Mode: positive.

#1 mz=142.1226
55.055,16% C4H7+ loss of C4H9NO
57.071,7% C4H9+ loss of C4H7NO
60.045,100% C2H6NO+ loss of C6H10
72.889,6%
79.019,9%
83.086,49% C6H11+ loss of C2H5NO
87.943,6%
142.123,54% precursor
ID: Ion formula C8H16NO+; adduct and structure open. (p = 1.00). Observed at 9.6 min. Collision energy 30.

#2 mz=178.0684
56.951,2%
96.045,5%
136.021,23% C7H6NS+ loss of C3H6
155.825,3%
163.045,16% C9H9NS+•
165.048,7%
168.863,3%
178.069,100% precursor
ID: Ion formula C10H12NS+; adduct and structure open. (p = 0.98). Observed at 9.5 min. Collision energy 30.

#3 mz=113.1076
55.055,4%
58.066,100% C3H8N+ loss of C3H5N
67.055,5% C5H7+ loss of CH6N2
68.050,6% C4H6N+ loss of C2H7N
69.071,52% C5H9+ loss of CH4N2
71.086,6% C5H11+ loss of CH2N2
72.082,25% C4H10N+ loss of C2H3N
79.055,87%
85.077,10% C4H9N2+ loss of C2H4
86.097,5% C5H12N+ loss of HCN
96.081,55% C6H10N+ loss of NH3
97.065,25%
113.108,86% precursor
ID: Likely formula C6H12N2 ([M+H]+, ion C6H13N2+). (p = 0.72). Observed at 9.6 min. Collision energy 30.

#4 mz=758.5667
60.082,8% C3H10N+
71.074,2%
86.097,42% C5H12N+
104.107,2%
125.000,20% C2H6O4P+
184.073,100% C5H15NO4P+
185.077,1%
758.564,1% precursor
ID: Fragments are those of a phosphatidylcholine. Mass fits PC 34:2, C42H80NO8P, as [M+H]+. Observed at 9.5 min. Collision energy 30.

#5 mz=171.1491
55.055,11% C4H7+
72.045,100% C3H6NO+ loss of C6H13N
83.086,26% C6H11+ loss of C3H8N2O
89.072,46% C3H9N2O+ loss of C6H10
165.037,11%
165.054,19%
165.066,16%
171.149,65% precursor
ID: Ion formula C9H19N2O+; adduct and structure open. May be an in-source fragment. (p = 1.00). Observed at 9.7 min. Collision energy 30.

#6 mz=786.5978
60.082,9% C3H10N+
71.074,3%
86.097,47% C5H12N+
104.107,3%
125.000,22% C2H6O4P+
184.074,100% C5H15NO4P+
185.077,3%
ID: Level 3: PC 36:2 | C44H84NO8P | [M+H]+. Observed at 9.5 min. Collision energy 30.

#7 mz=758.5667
60.082,8% C3H10N+
71.074,2%
86.097,46% C5H12N+
98.985,1%
104.107,2%
125.000,22% C2H6O4P+
184.073,100% C5H15NO4P+
185.077,1%
ID: Level 3: PC 34:2 | C42H80NO8P | [M+H]+. Observed at 9.6 min. Collision energy 30.

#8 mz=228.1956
60.045,23% C2H6NO+
67.055,31% C5H7+
95.086,100% C7H11+
109.102,46% C8H13+
165.061,57%
ID: Ion formula C13H26NO2+; adduct and structure open. (p = 0.98). Observed at 9.6 min. Collision energy 30.

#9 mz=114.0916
58.066,1% C3H8N+ loss of C3H4O
69.071,8% C5H9+ loss of CH3NO
71.030,2%
71.086,1% C5H11+ loss of HNCO
72.082,1% C4H10N+ loss of C2H2O
79.055,10% C6H7+ loss of H2O + NH3
86.097,1% C5H12N+ loss of CO
96.081,6% C6H10N+ loss of H2O
97.065,3% C6H9O+ loss of NH3
114.092,100% precursor
ID: Ion formula C6H12NO+; adduct and structure open. (p = 1.00). Observed at 9.6 min. Collision energy 30.

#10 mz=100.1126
55.055,59% C4H7+ loss of C2H7N
56.050,6%
58.030,19%
59.050,4%
60.045,16%
66.960,2%
69.034,15%
72.045,3%
81.071,3%
82.066,6%
83.050,5%
83.086,100% C6H11+ loss of NH3
100.113,26% precursor
ID: Level 2: Cyclohexylamine | C6H13N | [M+H]+ | NC1CCCCC1. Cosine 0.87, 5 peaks. Observed at 9.5 min. Collision energy 30.

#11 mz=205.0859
57.071,16% C4H9+
65.040,2%
121.029,8% C7H5O2+ loss of C5H8O
149.023,100% C8H5O3+ loss of C4H8
165.065,2%
ID: Ion formula C12H13O3+; adduct and structure open. (p = 1.00). Observed at 9.5 min. Collision energy 30.

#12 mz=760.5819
60.082,8% C3H10N+
71.074,3%
86.097,43% C5H12N+
87.100,1%
98.985,1%
104.108,2%
125.000,21% C2H6O4P+
184.074,100% C5H15NO4P+
185.077,4%
ID: PC 34:1, C42H82NO8P, [M+H]+; phosphatidylcholine by its class-specific fragments. Observed at 9.5 min. Collision energy 30.

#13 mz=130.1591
57.071,26% C4H9+ loss of C4H11N
58.074,1%
62.061,1%
72.045,6%
74.097,37% C4H12N+ loss of C4H8
88.076,10%
89.072,3%
94.922,1%
112.967,1%
117.858,1%
130.159,100% precursor
ID: Ion formula C8H20N+; adduct and structure open. Likely class: Organonitrogen compounds. (p = 0.99). Observed at 9.5 min. Collision energy 30.

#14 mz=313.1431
91.055,100% C7H7+
149.023,27% C8H5O3+
150.044,2%
165.051,3%
165.099,2%
174.812,2%
ID: [M+H]+ of C19H20O4: Benzyl butyl phthalate, CCCCOC(=O)c1ccccc1C(=O)OCc1ccccc1, or an isomer much like it. Likely class: Benzene and substituted derivatives. (p = 0.94). Observed at 9.5 min. Collision energy 30.
Ranked candidates for C19H20O4 [M+H]+: Benzyl butyl phthalate, CCCCOC(=O)c1ccccc1C(=O)OCc1ccccc1: 0.94 | not listed: 0.06

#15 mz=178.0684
94.066,3% C6H8N+ loss of C4H4S
96.045,5%
121.085,5%
136.022,21% C7H6NS+ loss of C3H6
163.045,20% C9H9NS+•
165.061,5% C9H11NS+•
178.069,100% precursor
ID: Ion formula C10H12NS+; adduct and structure open. (p = 0.99). Observed at 9.6 min. Collision energy 30.

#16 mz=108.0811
67.055,3% C5H7+ loss of C2H3N
80.050,2% C5H6N+ loss of C2H4
93.058,3% C6H7N+•
108.081,100% precursor
ID: Ion formula C7H10N+; adduct and structure open. (p = 0.91). Observed at 9.6 min. Collision energy 30.

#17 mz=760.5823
60.082,8% C3H10N+
71.074,2%
86.097,43% C5H12N+
87.100,2%
104.108,2%
125.000,21% C2H6O4P+
184.074,100% C5H15NO4P+
185.077,4%
ID: PC 34:1, C42H82NO8P, [M+H]+; phosphatidylcholine by its class-specific fragments. Observed at 9.7 min. Collision energy 30.

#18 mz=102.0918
56.966,5%
58.066,32% C3H8N+ loss of C2H4O
72.082,16% C4H10N+ loss of CH2O
74.061,13% C3H8NO+ loss of C2H4
74.097,100% C4H12N+ loss of CO
102.092,34% precursor
ID: Ion formula C5H12NO+; adduct and structure open. (p = 0.94). Observed at 9.5 min. Collision energy 30.

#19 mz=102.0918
56.966,2%
58.066,34% C3H8N+ loss of C2H4O
72.082,16% C4H10N+ loss of CH2O
74.061,16% C3H8NO+ loss of C2H4
74.097,100% C4H12N+ loss of CO
102.092,44% precursor
ID: Ion formula C5H12NO+; adduct and structure open. (p = 0.94). Observed at 9.6 min. Collision energy 30.

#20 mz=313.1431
61.967,2%
91.055,100% C7H7+
116.008,3%
149.024,32% C8H5O3+
160.179,2%
165.061,5%
183.136,3%
ID: [M+H]+ of C19H20O4: Benzyl butyl phthalate, CCCCOC(=O)c1ccccc1C(=O)OCc1ccccc1, or an isomer much like it. Likely class: Benzene and substituted derivatives. (p = 0.94). Observed at 9.6 min. Collision energy 30.
Ranked candidates for C19H20O4 [M+H]+: Benzyl butyl phthalate, CCCCOC(=O)c1ccccc1C(=O)OCc1ccccc1: 0.94 | not listed: 0.06

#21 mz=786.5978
60.082,8% C3H10N+
71.074,3%
86.097,46% C5H12N+
104.108,3%
125.000,22% C2H6O4P+
184.073,100% C5H15NO4P+
185.077,3%
ID: phosphatidylcholine; PC 36:2; C44H84NO8P; [M+H]+. Only the total of carbons and double bonds is known. Observed at 9.6 min. Collision energy 30.

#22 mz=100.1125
55.055,62% C4H7+ loss of C2H7N
56.050,4% C3H6N+ loss of C3H8
58.030,17%
59.050,7%
60.045,24%
60.093,2%
66.998,3%
69.034,22%
83.086,100% C6H11+ loss of NH3
100.113,25% precursor
ID: Ion formula C6H14N+; adduct and structure open. Likely class: Organonitrogen compounds. (p = 1.00). Observed at 9.6 min. Collision energy 30.

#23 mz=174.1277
57.071,2%
91.055,1%
104.863,1%
106.066,4%
118.066,16% C8H8N+ loss of C4H8
119.068,1%
130.065,2%
131.074,3%
132.081,41% C9H10N+ loss of C3H6
144.081,7% C10H10N+ loss of C2H6
145.089,8% C10H11N+•
146.096,1%
158.097,6% C11H12N+ loss of CH4
159.105,14% C11H13N+•
165.051,2%
174.128,100% precursor
ID: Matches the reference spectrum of 2,2,4-Trimethyl-1,2-dihydroquinoline. Formula C12H15N, ion [M+H]+, structure CC1=CC(C)(C)Nc2ccccc21. (Quinolines and derivatives). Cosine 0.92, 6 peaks. Observed at 9.5 min. Collision energy 30.

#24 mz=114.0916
69.071,8% C5H9+ loss of CH3NO
71.030,3%
72.082,1% C4H10N+ loss of C2H2O
79.055,12% C6H7+ loss of H2O + NH3
86.097,1% C5H12N+ loss of CO
96.081,7% C6H10N+ loss of H2O
97.065,2% C6H9O+ loss of NH3
114.092,100% precursor
ID: Ion formula C6H12NO+; adduct and structure open. (p = 1.00). Observed at 9.5 min. Collision energy 30.

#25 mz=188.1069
87.072,11%
100.093,9%
131.017,11%
131.073,11% C9H9N+•
145.089,55% C10H11N+•
165.031,11%
165.064,23%
173.084,100% C11H11NO+•
188.107,65% precursor
ID: Ion formula C12H14NO+; adduct and structure open. (p = 0.96). Observed at 9.6 min. Collision energy 30.

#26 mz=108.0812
67.055,3% C5H7+ loss of C2H3N
67.069,2%
93.058,8% C6H7N+•
108.081,100% precursor
ID: Ion formula C7H10N+; adduct and structure open. (p = 0.95). Observed at 9.5 min. Collision energy 30.

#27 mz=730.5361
60.082,7% C3H10N+
71.074,3%
86.097,41% C5H12N+
125.000,22% C2H6O4P+
184.074,100% C5H15NO4P+
ID: [M+H]+ of PC 32:2, C40H76NO8P (rule-based lipid annotation). Observed at 9.6 min. Collision energy 30.

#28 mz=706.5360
60.082,6% C3H10N+
71.074,3%
86.097,39% C5H12N+
87.100,2%
104.108,2%
125.000,20% C2H6O4P+
184.073,100% C5H15NO4P+
185.077,4%
186.079,2%
ID: PC 30:0, C38H76NO8P, [M+H]+; phosphatidylcholine by its class-specific fragments. Observed at 9.6 min. Collision energy 30.

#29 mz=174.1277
57.071,1%
67.018,1%
91.055,1%
106.066,3%
117.058,1%
118.065,13% C8H8N+ loss of C4H8
130.065,2%
131.073,2%
132.081,39% C9H10N+ loss of C3H6
142.078,1%
144.081,4% C10H10N+ loss of C2H6
145.089,9% C10H11N+•
146.096,1%
158.097,5% C11H12N+ loss of CH4
159.105,14% C11H13N+•
165.066,1%
174.128,100% precursor
ID: Neutral formula C12H15N ([M+H]+); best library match 2,2,4-Trimethyl-1,2-dihydroquinoline, SMILES CC1=CC(C)(C)Nc2ccccc21. Compound class: Organoheterocyclic compounds > Quinolines and derivatives. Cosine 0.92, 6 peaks. Observed at 9.6 min. Collision energy 30.

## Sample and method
Species: Homo sapiens
Acquired on: Thermo Q Exactive Orbitrap
Sample: strain: 5637 bladder cancer cell line; material: cultured cells; method: positive mode, reversed phase; time: 24 h; treatment: Hypoxia plus glucose restriction; chromatography: Reversed phase; Acquity UPLC HSS T3 (150 x 2.1mm,1.8um)
Data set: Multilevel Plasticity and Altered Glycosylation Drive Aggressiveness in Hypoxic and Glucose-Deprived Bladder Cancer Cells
